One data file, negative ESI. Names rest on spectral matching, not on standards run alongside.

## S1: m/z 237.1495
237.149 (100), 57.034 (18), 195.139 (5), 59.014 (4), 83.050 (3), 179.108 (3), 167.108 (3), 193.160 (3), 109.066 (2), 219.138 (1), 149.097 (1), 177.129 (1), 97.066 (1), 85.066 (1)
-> Ion formula C14H21O3-; adduct and structure open. (p = 1.00). CE 27.5.
Annotated peaks: 237.149 = C14H21O3- precursor; 195.139 = C12H19O2- (loss of C2H2O); 193.160 = C13H21O- (loss of CO2); 179.108 = C11H15O2- (loss of C3H6O); 177.129 = C12H17O- (loss of C2H4O2); 167.108 = C10H15O2- (loss of C4H6O); 149.097 = C10H13O- (loss of C4H8O2); 109.066 = C7H9O-; 83.050 = C5H7O-; 59.014 = C2H3O2-; 57.034 = C3H5O-

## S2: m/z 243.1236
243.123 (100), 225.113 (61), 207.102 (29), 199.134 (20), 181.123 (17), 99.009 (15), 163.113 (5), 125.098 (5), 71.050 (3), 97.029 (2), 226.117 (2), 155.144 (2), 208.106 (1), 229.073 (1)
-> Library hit: 4-Oxododecanedioic acid; C12H20O5; [M-H]-; O=C(O)CCCCCCCC(=O)CCC(=O)O. Lipid shorthand: FA 12:2;O3. Belongs to Organic acids and derivatives / Keto acids and derivatives. CE 27.5.
Annotated peaks: 243.123 = C12H19O5- precursor; 225.113 = C12H17O4- (loss of H2O); 207.102 = C12H15O3- (loss of 2 H2O); 199.134 = C11H19O3- (loss of CO2); 181.123 = C11H17O2- (loss of CH2O3); 163.113 = C11H15O- (loss of CH4O4); 155.144 = C10H19O- (loss of C2O4); 125.098 = C8H13O-; 99.009 = C4H3O3- (piece *C(=O)CCC(=O)O); 97.029 = C5H5O2-; 71.050 = C4H7O-

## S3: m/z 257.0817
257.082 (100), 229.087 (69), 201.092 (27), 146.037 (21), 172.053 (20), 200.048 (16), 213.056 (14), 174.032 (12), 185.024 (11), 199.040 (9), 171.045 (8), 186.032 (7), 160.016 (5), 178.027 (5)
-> Likely formula C15H14O4 ([M-H]-, ion C15H13O4-). (p = 0.99). CE 27.5.
Ranked candidates for C15H14O4 [M-H]-: Cristaldehyde A, CC(C)=CCc1cc2oc(=O)ccc2c(C=O)c1O, p=0.10; CCCC=CC1=C(O)C(=O)c2cccc(O)c2C1=O (in silico), p=0.05; CC(C)=CCC12OC1C(=O)c1cccc(O)c1C2=O, p=0.04; something else, p=0.81
Annotated peaks: 257.082 = C15H13O4- precursor; 229.087 = C14H13O3- (loss of CO); 213.056 = C13H9O3- (loss of C2H4O); 201.092 = C13H13O2- (loss of C2O2); 200.048 = C12H8O3-•; 199.040 = C12H7O3- (loss of C3H6O); 186.032 = C11H6O3-•; 174.032 = C10H6O3-•; 172.053 = C11H8O2-•; 171.045 = C11H7O2- (loss of C4H6O2); 146.037 = C9H6O2-•

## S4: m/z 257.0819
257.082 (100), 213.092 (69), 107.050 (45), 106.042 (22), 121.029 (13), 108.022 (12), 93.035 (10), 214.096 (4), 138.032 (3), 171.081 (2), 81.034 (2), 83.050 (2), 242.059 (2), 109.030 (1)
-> Likely formula C15H14O4 ([M-H]-, ion C15H13O4-). Class: Stilbenes. (p = 1.00). CE 27.5.
Annotated peaks: 257.082 = C15H13O4- precursor; 213.092 = C14H13O2- (loss of CO2); 121.029 = C7H5O2-; 108.022 = C6H4O2-•; 107.050 = C7H7O-; 106.042 = C7H6O-•; 93.035 = C6H5O-

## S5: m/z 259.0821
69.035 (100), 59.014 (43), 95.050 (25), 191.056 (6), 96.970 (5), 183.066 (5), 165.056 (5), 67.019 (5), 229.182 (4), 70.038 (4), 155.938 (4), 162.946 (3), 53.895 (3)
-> Ion formula C11H15O7-; adduct and structure open. (p = 0.98). CE 27.5.
Annotated peaks: 191.056 = C7H11O6- (loss of C4H4O); 183.066 = C9H11O4- (loss of C2H4O3); 165.056 = C9H9O3- (loss of C2H6O4); 95.050 = C6H7O-; 69.035 = C4H5O-; 67.019 = C4H3O-; 59.014 = C2H3O2-

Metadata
Organism listed for the study: Nyssa sinensis
MS platform: Q Exactive
Study: Reference metabolome of Nyssa sinensis, several tissues, redundant spectra removed
